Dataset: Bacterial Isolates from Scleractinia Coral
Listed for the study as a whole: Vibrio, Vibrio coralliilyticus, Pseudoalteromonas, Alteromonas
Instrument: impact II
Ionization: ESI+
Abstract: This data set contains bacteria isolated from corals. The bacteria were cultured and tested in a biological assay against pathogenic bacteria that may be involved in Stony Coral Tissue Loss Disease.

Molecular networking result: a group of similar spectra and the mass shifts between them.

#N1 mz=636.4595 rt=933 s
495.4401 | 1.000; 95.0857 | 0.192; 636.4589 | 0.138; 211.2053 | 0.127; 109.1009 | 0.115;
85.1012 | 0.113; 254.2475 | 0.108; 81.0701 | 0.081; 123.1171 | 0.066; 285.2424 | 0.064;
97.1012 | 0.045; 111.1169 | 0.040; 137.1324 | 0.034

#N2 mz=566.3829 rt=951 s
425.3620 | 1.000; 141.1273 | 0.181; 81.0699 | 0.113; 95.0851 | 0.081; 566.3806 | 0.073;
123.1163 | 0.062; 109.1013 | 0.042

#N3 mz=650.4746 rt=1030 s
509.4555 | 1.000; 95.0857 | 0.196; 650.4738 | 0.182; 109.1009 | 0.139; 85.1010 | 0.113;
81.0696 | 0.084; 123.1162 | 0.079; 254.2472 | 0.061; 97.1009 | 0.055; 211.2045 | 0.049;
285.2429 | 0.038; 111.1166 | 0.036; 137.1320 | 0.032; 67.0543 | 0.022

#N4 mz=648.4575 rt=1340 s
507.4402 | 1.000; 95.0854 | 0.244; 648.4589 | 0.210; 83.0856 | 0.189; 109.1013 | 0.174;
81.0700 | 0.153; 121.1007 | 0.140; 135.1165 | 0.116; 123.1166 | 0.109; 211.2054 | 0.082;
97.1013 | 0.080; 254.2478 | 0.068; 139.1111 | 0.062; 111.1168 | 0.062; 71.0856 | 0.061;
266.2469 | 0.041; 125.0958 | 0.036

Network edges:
N1 to N3: +14.0151, +CH2
N4 to N3: +2.0171, +H2
N2 to N1: +70.0766, +C5H10

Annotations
N3: Fragment formulas: 509.4555 C32H61O4+, 109.1009 C8H13+, 95.0857 C7H11+, 85.1010 C6H13+. Fragments are those of a phosphatidylethanolamine. Mass fits PE 29:0, C34H68NO8P, as [M+H]+.
N1: Lipid: PE 28:0 (C33H66NO8P, [M+H]+).
N4: [M+H]+ of PE 29:1, C34H66NO8P (rule-based lipid annotation).
N2: Composition C28H57NO8P+; not identified further. Likely class: Glycerophospholipids.
